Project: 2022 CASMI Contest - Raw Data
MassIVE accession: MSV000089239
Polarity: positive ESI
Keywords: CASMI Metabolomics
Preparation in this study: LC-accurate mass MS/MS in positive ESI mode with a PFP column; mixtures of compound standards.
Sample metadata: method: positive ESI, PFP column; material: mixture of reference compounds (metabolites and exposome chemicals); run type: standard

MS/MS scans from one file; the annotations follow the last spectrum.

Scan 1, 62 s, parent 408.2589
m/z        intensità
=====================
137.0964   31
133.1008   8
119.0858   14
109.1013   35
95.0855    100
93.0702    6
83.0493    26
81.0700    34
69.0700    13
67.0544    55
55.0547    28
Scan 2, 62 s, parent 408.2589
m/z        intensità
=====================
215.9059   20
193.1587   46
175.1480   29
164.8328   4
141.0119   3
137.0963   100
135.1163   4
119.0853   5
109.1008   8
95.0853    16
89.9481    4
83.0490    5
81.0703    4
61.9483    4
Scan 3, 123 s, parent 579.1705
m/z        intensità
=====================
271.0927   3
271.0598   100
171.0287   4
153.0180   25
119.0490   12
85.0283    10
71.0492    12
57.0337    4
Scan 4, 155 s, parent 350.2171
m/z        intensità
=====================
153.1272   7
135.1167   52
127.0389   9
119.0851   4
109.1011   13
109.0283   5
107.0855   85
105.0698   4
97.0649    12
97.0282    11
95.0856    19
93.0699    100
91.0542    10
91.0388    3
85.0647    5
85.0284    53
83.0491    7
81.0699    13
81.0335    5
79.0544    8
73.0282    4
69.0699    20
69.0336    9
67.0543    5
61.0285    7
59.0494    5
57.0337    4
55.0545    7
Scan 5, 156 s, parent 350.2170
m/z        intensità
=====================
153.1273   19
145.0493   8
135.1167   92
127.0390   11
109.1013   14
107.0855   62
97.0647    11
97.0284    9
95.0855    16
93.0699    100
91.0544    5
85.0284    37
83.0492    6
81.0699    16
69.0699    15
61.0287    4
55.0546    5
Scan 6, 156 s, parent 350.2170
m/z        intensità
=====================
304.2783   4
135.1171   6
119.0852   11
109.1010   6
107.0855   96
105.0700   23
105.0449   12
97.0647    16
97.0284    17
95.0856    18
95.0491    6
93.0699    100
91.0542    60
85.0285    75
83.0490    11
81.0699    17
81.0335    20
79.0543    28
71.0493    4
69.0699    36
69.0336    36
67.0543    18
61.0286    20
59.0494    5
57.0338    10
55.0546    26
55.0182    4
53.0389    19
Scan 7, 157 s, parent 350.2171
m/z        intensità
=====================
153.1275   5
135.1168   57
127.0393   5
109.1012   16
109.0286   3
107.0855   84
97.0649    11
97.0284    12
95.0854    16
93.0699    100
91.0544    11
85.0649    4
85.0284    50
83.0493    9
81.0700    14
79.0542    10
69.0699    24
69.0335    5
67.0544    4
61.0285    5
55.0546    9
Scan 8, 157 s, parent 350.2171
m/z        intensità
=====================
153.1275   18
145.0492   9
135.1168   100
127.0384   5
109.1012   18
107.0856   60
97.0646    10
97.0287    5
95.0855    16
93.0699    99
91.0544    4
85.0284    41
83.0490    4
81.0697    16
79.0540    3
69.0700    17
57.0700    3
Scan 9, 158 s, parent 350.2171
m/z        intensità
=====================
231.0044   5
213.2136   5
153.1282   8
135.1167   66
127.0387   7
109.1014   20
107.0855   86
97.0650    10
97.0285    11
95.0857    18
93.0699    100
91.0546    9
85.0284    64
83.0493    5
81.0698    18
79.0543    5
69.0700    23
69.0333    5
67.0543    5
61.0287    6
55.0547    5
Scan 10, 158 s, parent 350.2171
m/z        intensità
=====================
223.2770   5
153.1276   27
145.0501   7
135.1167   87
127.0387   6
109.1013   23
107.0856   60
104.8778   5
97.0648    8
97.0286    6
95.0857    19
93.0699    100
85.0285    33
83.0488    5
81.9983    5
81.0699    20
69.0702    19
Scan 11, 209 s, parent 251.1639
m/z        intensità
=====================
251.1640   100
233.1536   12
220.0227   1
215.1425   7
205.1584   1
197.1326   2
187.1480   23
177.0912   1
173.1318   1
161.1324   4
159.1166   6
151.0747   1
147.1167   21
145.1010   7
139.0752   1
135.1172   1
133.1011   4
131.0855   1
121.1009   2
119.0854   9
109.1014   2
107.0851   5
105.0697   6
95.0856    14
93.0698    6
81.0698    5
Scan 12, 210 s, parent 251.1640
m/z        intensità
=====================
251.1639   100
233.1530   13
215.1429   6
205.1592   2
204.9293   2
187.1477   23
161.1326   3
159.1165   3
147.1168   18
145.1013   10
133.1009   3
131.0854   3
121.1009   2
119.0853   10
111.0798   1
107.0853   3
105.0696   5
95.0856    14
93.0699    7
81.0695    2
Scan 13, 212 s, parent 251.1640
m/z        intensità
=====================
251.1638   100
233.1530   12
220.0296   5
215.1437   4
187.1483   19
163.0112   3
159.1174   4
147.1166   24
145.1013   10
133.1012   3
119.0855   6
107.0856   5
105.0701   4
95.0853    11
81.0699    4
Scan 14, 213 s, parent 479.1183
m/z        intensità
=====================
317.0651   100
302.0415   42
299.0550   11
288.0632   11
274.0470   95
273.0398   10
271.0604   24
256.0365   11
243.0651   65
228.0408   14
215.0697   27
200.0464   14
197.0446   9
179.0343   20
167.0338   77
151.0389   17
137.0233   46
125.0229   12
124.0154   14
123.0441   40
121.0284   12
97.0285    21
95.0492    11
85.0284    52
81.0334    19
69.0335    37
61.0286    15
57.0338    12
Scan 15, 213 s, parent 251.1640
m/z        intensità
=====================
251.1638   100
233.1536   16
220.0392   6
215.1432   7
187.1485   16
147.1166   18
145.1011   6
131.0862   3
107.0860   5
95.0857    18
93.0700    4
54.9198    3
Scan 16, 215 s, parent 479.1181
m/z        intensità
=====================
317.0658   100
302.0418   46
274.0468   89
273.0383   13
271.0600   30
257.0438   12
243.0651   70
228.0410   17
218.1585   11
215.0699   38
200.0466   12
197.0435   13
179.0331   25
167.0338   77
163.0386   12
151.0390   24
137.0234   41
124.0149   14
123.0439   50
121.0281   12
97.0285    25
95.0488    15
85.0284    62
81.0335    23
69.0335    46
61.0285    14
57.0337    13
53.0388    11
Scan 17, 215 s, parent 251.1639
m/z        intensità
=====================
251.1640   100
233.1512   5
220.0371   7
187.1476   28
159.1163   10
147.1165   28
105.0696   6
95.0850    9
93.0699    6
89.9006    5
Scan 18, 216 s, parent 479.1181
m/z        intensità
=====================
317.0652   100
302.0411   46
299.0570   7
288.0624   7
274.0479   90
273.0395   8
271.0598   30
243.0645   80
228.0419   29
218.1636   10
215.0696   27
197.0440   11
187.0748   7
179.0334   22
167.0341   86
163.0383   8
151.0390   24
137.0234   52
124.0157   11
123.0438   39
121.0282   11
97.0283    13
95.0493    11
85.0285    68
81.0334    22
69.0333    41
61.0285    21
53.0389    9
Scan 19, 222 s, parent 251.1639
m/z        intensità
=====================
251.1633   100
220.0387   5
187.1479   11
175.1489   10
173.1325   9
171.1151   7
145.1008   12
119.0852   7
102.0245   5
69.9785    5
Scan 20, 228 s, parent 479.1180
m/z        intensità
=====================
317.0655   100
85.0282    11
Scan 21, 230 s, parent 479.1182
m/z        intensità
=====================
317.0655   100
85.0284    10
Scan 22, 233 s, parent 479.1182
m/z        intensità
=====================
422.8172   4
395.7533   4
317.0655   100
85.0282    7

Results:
1 (408.2589): Ion C19H38NO8+, likely [M+NH4]+ of C19H34O8; structure open.
Fragment ions: m/z 55.0547 C4H7+; m/z 67.0544 C5H7+; m/z 69.0700 C5H9+; m/z 81.0700 C6H9+; m/z 83.0493 C5H7O+; m/z 93.0702 C7H9+; m/z 95.0855 C7H11+; m/z 109.1013 C8H13+; m/z 119.0858 C9H11+; m/z 133.1008 C10H13+; m/z 137.0964 C9H13O+
2 (408.2589): Ion C19H38NO8+, likely [M+NH4]+ of C19H34O8; structure open. Confidence 0.93.
Fragment ions: m/z 83.0490 C5H7O+; m/z 95.0853 C7H11+; m/z 109.1008 C8H13+; m/z 119.0853 C9H11+; m/z 135.1163 C10H15+; m/z 137.0963 C9H13O+; m/z 175.1480 C13H19+; m/z 193.1587 C13H21O+
3 (579.1705): [M+H]+ of Rhoifolin (C27H30O14); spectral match. CC1OC(OC2C(Oc3cc(O)c4c(=O)cc(-c5ccc(O)cc5)oc4c3)OC(CO)C(O)C2O)C(O)C(O)C1O Ambiguous: CC1OC(Oc2ccc(-c3cc(=O)c4c(O)cc(OC5OC(CO)C(O)C(O)C5O)cc4o3)cc2)C(O)C(O)C1O fits too. (Flavonoids).
Fragment ions: m/z 71.0492 C4H7O+; m/z 85.0283 C4H5O2+; m/z 119.0490 C8H7O+; m/z 153.0180 C7H5O4+; m/z 171.0287 C7H7O5+; m/z 271.0598 C15H11O5+
4 (350.2171): Ion C16H32NO7+, likely [M+NH4]+ of C16H28O7; structure open. Likely class: Prenol lipids.
Fragment ions: m/z 55.0545 C4H7+; m/z 59.0494 C3H7O+; m/z 61.0285 C2H5O2+; m/z 67.0543 C5H7+; m/z 69.0336 C4H5O+; m/z 69.0699 C5H9+; m/z 79.0544 C6H7+; m/z 81.0335 C5H5O+; m/z 81.0699 C6H9+; m/z 83.0491 C5H7O+; m/z 85.0284 C4H5O2+; m/z 85.0647 C5H9O+; m/z 91.0542 C7H7+; m/z 93.0699 C7H9+; m/z 95.0856 C7H11+; m/z 97.0282 C5H5O2+; m/z 97.0649 C6H9O+; m/z 107.0855 C8H11+; m/z 109.0283 C6H5O2+; m/z 109.1011 C8H13+; m/z 119.0851 C9H11+; m/z 127.0389 C6H7O3+; m/z 135.1167 C10H15+; m/z 153.1272 C10H17O+
5 (350.2170): Ion C16H32NO7+, likely [M+NH4]+ of C16H28O7; structure open. Likely class: Prenol lipids. Confidence 0.98.
Chance of each structure for C16H28O7 [M+NH4]+: CC(C)C1(OC2OC(CO)C(O)C(O)C2O)CC=C(CO)CC1, p=0.05; CC(C)=CCC(O)C(C)=CCOC1OC(CO)C(O)C(O)C1O, p=0.05; something else, p=0.90
Fragment ions: m/z 55.0546 C4H7+; m/z 69.0699 C5H9+; m/z 81.0699 C6H9+; m/z 83.0492 C5H7O+; m/z 85.0284 C4H5O2+; m/z 91.0544 C7H7+; m/z 93.0699 C7H9+; m/z 95.0855 C7H11+; m/z 97.0284 C5H5O2+; m/z 97.0647 C6H9O+; m/z 107.0855 C8H11+; m/z 109.1013 C8H13+; m/z 127.0390 C6H7O3+; m/z 135.1167 C10H15+; m/z 145.0493 C6H9O4+; m/z 153.1273 C10H17O+
6 (350.2170): Ion C16H32NO7+, likely [M+NH4]+ of C16H28O7; structure open. Likely class: Prenol lipids.
Fragment ions: m/z 53.0389 C4H5+; m/z 55.0182 C3H3O+; m/z 55.0546 C4H7+; m/z 57.0338 C3H5O+; m/z 59.0494 C3H7O+; m/z 61.0286 C2H5O2+; m/z 67.0543 C5H7+; m/z 69.0336 C4H5O+; m/z 69.0699 C5H9+; m/z 79.0543 C6H7+; m/z 81.0335 C5H5O+; m/z 81.0699 C6H9+; m/z 83.0490 C5H7O+; m/z 85.0285 C4H5O2+; m/z 91.0542 C7H7+; m/z 93.0699 C7H9+; m/z 95.0491 C6H7O+; m/z 95.0856 C7H11+; m/z 97.0284 C5H5O2+; m/z 97.0647 C6H9O+; m/z 105.0700 C8H9+; m/z 107.0855 C8H11+; m/z 109.1010 C8H13+; m/z 119.0852 C9H11+; m/z 135.1171 C10H15+
7 (350.2171): Ion C16H32NO7+, likely [M+NH4]+ of C16H28O7; structure open. Likely class: Prenol lipids.
Fragment ions: m/z 55.0546 C4H7+; m/z 61.0285 C2H5O2+; m/z 69.0335 C4H5O+; m/z 69.0699 C5H9+; m/z 79.0542 C6H7+; m/z 81.0700 C6H9+; m/z 83.0493 C5H7O+; m/z 85.0284 C4H5O2+; m/z 91.0544 C7H7+; m/z 93.0699 C7H9+; m/z 95.0854 C7H11+; m/z 97.0284 C5H5O2+; m/z 97.0649 C6H9O+; m/z 107.0855 C8H11+; m/z 109.1012 C8H13+; m/z 127.0393 C6H7O3+; m/z 135.1168 C10H15+; m/z 153.1275 C10H17O+
8 (350.2171): Ion C16H32NO7+, likely [M+NH4]+ of C16H28O7; structure open. Likely class: Prenol lipids. Confidence 0.99.
Chance of each structure for C16H28O7 [M+NH4]+: CC(C)C1(OC2OC(CO)C(O)C(O)C2O)CC=C(CO)CC1, p=0.05; CC(C)=CCC(O)C(C)=CCOC1OC(CO)C(O)C(O)C1O, p=0.05; something else, p=0.90
Fragment ions: m/z 69.0700 C5H9+; m/z 81.0697 C6H9+; m/z 85.0284 C4H5O2+; m/z 93.0699 C7H9+; m/z 95.0855 C7H11+; m/z 97.0287 C5H5O2+; m/z 97.0646 C6H9O+; m/z 107.0856 C8H11+; m/z 109.1012 C8H13+; m/z 127.0384 C6H7O3+; m/z 135.1168 C10H15+; m/z 145.0492 C6H9O4+; m/z 153.1275 C10H17O+
9 (350.2171): Ion C16H32NO7+, likely [M+NH4]+ of C16H28O7; structure open. Likely class: Prenol lipids.
Chance of each structure for C16H28O7 [M+NH4]+: CC(C)C1(OC2OC(CO)C(O)C(O)C2O)CC=C(CO)CC1, p=0.05; CC(C)=CCC(O)C(C)=CCOC1OC(CO)C(O)C(O)C1O, p=0.05; something else, p=0.90
Fragment ions: m/z 55.0547 C4H7+; m/z 61.0287 C2H5O2+; m/z 67.0543 C5H7+; m/z 69.0333 C4H5O+; m/z 69.0700 C5H9+; m/z 79.0543 C6H7+; m/z 81.0698 C6H9+; m/z 83.0493 C5H7O+; m/z 85.0284 C4H5O2+; m/z 91.0546 C7H7+; m/z 93.0699 C7H9+; m/z 95.0857 C7H11+; m/z 97.0285 C5H5O2+; m/z 97.0650 C6H9O+; m/z 107.0855 C8H11+; m/z 109.1014 C8H13+; m/z 127.0387 C6H7O3+; m/z 135.1167 C10H15+; m/z 153.1282 C10H17O+
10 (350.2171): Ion C16H32NO7+, likely [M+NH4]+ of C16H28O7; structure open. Likely class: Prenol lipids. Confidence 0.98.
Chance of each structure for C16H28O7 [M+NH4]+: CC(C)C1(OC2OC(CO)C(O)C(O)C2O)CC=C(CO)CC1, p=0.05; CC(C)=CCC(O)C(C)=CCOC1OC(CO)C(O)C(O)C1O, p=0.05; something else, p=0.90
Fragment ions: m/z 69.0702 C5H9+; m/z 81.0699 C6H9+; m/z 83.0488 C5H7O+; m/z 85.0285 C4H5O2+; m/z 93.0699 C7H9+; m/z 95.0857 C7H11+; m/z 97.0286 C5H5O2+; m/z 97.0648 C6H9O+; m/z 107.0856 C8H11+; m/z 109.1013 C8H13+; m/z 127.0387 C6H7O3+; m/z 135.1167 C10H15+; m/z 145.0501 C6H9O4+; m/z 153.1276 C10H17O+
11 (251.1639): Ion C15H23O3+, likely [M+H]+ of C15H22O3; structure open.
Fragment ions: m/z 81.0698 C6H9+; m/z 93.0698 C7H9+; m/z 95.0856 C7H11+; m/z 105.0697 C8H9+; m/z 107.0851 C8H11+; m/z 109.1014 C8H13+; m/z 119.0854 C9H11+; m/z 121.1009 C9H13+; m/z 131.0855 C10H11+; m/z 133.1011 C10H13+; m/z 135.1172 C10H15+; m/z 139.0752 C8H11O2+; m/z 145.1010 C11H13+; m/z 147.1167 C11H15+; m/z 151.0747 C9H11O2+; m/z 159.1166 C12H15+; m/z 161.1324 C12H17+; m/z 173.1318 C13H17+; m/z 177.0912 C11H13O2+; m/z 187.1480 C14H19+; m/z 197.1326 C15H17+; m/z 205.1584 C14H21O+; m/z 215.1425 C15H19O+; m/z 233.1536 C15H21O2+; m/z 251.1640 precursor
12 (251.1640): Ion C15H23O3+, likely [M+H]+ of C15H22O3; structure open.
Fragment ions: m/z 81.0695 C6H9+; m/z 93.0699 C7H9+; m/z 95.0856 C7H11+; m/z 105.0696 C8H9+; m/z 107.0853 C8H11+; m/z 111.0798 C7H11O+; m/z 119.0853 C9H11+; m/z 121.1009 C9H13+; m/z 131.0854 C10H11+; m/z 133.1009 C10H13+; m/z 145.1013 C11H13+; m/z 147.1168 C11H15+; m/z 159.1165 C12H15+; m/z 161.1326 C12H17+; m/z 187.1477 C14H19+; m/z 205.1592 C14H21O+; m/z 215.1429 C15H19O+; m/z 233.1530 C15H21O2+; m/z 251.1639 precursor
13 (251.1640): Ion formula C15H23O3+; adduct and structure open. Confidence 1.00.
Fragment ions: m/z 81.0699 C6H9+; m/z 95.0853 C7H11+; m/z 105.0701 C8H9+; m/z 107.0856 C8H11+; m/z 119.0855 C9H11+; m/z 133.1012 C10H13+; m/z 145.1013 C11H13+; m/z 147.1166 C11H15+; m/z 159.1174 C12H15+; m/z 187.1483 C14H19+; m/z 215.1437 C15H19O+; m/z 233.1530 C15H21O2+; m/z 251.1638 precursor
14 (479.1183): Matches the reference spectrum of Rhamnetin 3-galactoside. Formula C22H22O12, ion [M+H]+, structure c1cc(-c2oc3cc(OC)cc(O)c3c(=O)c2OC2OC(CO)C(O)C(O)C2O)cc(O)c1O. No standard was run, so an isomer is possible. Compound class: Phenylpropanoids and polyketides / Flavonoids.
Fragment ions: m/z 57.0338 C3H5O+; m/z 61.0286 C2H5O2+; m/z 69.0335 C4H5O+; m/z 81.0334 C5H5O+; m/z 85.0284 C4H5O2+; m/z 95.0492 C6H7O+; m/z 97.0285 C5H5O2+; m/z 121.0284 C7H5O2+; m/z 123.0441 C7H7O2+; m/z 125.0229 C6H5O3+; m/z 137.0233 C7H5O3+; m/z 151.0389 C8H7O3+; m/z 167.0338 C8H7O4+; m/z 179.0343 C9H7O4+; m/z 197.0446 C9H9O5+; m/z 200.0464 C12H8O3+•; m/z 215.0697 C13H11O3+; m/z 228.0408 C13H8O4+•; m/z 243.0651 C14H11O4+; m/z 271.0604 C15H11O5+; m/z 274.0470 C14H10O6+•; m/z 288.0632 C15H12O6+•; m/z 299.0550 C16H11O6+; m/z 302.0415 C15H10O7+•; m/z 317.0651 C16H13O7+
15 (251.1640): Ion C15H23O3+, likely [M+H]+ of C15H22O3; structure open. Confidence 0.94.
Fragment ions: m/z 93.0700 C7H9+; m/z 95.0857 C7H11+; m/z 107.0860 C8H11+; m/z 131.0862 C10H11+; m/z 145.1011 C11H13+; m/z 147.1166 C11H15+; m/z 187.1485 C14H19+; m/z 215.1432 C15H19O+; m/z 233.1536 C15H21O2+; m/z 251.1638 precursor
16 (479.1181): Level 2: Rhamnetin 3-galactoside | C22H22O12 | [M+H]+ | COc1cc(O)c2c(=O)c(OC3OC(CO)C(O)C(O)C3O)c(-c3ccc(O)c(O)c3)oc2c1 Regioisomers cannot be ruled out by MS2. (Flavonoids).
Fragment ions: m/z 53.0388 C4H5+; m/z 57.0337 C3H5O+; m/z 61.0285 C2H5O2+; m/z 69.0335 C4H5O+; m/z 81.0335 C5H5O+; m/z 85.0284 C4H5O2+; m/z 95.0488 C6H7O+; m/z 97.0285 C5H5O2+; m/z 121.0281 C7H5O2+; m/z 123.0439 C7H7O2+; m/z 137.0234 C7H5O3+; m/z 151.0390 C8H7O3+; m/z 163.0386 C9H7O3+; m/z 167.0338 C8H7O4+; m/z 179.0331 C9H7O4+; m/z 197.0435 C9H9O5+; m/z 200.0466 C12H8O3+•; m/z 215.0699 C13H11O3+; m/z 228.0410 C13H8O4+•; m/z 243.0651 C14H11O4+; m/z 271.0600 C15H11O5+; m/z 274.0468 C14H10O6+•; m/z 302.0418 C15H10O7+•; m/z 317.0658 C16H13O7+
17 (251.1639): Ion C15H23O3+, likely [M+H]+ of C15H22O3; structure open. Confidence 0.92.
Fragment ions: m/z 93.0699 C7H9+; m/z 95.0850 C7H11+; m/z 105.0696 C8H9+; m/z 147.1165 C11H15+; m/z 159.1163 C12H15+; m/z 187.1476 C14H19+; m/z 251.1640 precursor
18 (479.1181): Putatively Rhamnetin 3-galactoside (C22H22O12, [M+H]+): COc1cc(O)c2c(=O)c(OC3OC(CO)C(O)C(O)C3O)c(-c3ccc(O)c(O)c3)oc2c1 Isomers are not excluded. Compound class: Phenylpropanoids and polyketides > Flavonoids.
Fragment ions: m/z 53.0389 C4H5+; m/z 61.0285 C2H5O2+; m/z 69.0333 C4H5O+; m/z 81.0334 C5H5O+; m/z 85.0285 C4H5O2+; m/z 95.0493 C6H7O+; m/z 97.0283 C5H5O2+; m/z 121.0282 C7H5O2+; m/z 123.0438 C7H7O2+; m/z 137.0234 C7H5O3+; m/z 151.0390 C8H7O3+; m/z 163.0383 C9H7O3+; m/z 167.0341 C8H7O4+; m/z 179.0334 C9H7O4+; m/z 187.0748 C12H11O2+; m/z 197.0440 C9H9O5+; m/z 215.0696 C13H11O3+; m/z 228.0419 C13H8O4+•; m/z 243.0645 C14H11O4+; m/z 271.0598 C15H11O5+; m/z 274.0479 C14H10O6+•; m/z 302.0411 C15H10O7+•; m/z 317.0652 C16H13O7+
19 (251.1639): Ion C15H23O3+, likely [M+H]+ of C15H22O3; structure open. Confidence 1.00.
Chance of each structure for C15H22O3 [M+H]+: Warburganal, CC1(C)CCCC2(C)C1CC=C(C=O)C2(O)C=O, p=0.23; something else, p=0.77
Fragment ions: m/z 119.0852 C9H11+; m/z 145.1008 C11H13+; m/z 173.1325 C13H17+; m/z 175.1489 C13H19+; m/z 187.1479 C14H19+; m/z 251.1633 precursor
20 (479.1180): Ion formula C22H23O12+; adduct and structure open. Likely class: Flavonoids.
Fragment ions: m/z 85.0282 C4H5O2+; m/z 317.0655 C16H13O7+
21 (479.1182): Ion formula C22H23O12+; adduct and structure open. Likely class: Flavonoids. Confidence 0.99.
Fragment ions: m/z 85.0284 C4H5O2+; m/z 317.0655 C16H13O7+
22 (479.1182): Ion formula C22H23O12+; adduct and structure open. Likely class: Flavonoids. Confidence 0.99.
Fragment ions: m/z 85.0282 C4H5O2+; m/z 317.0655 C16H13O7+
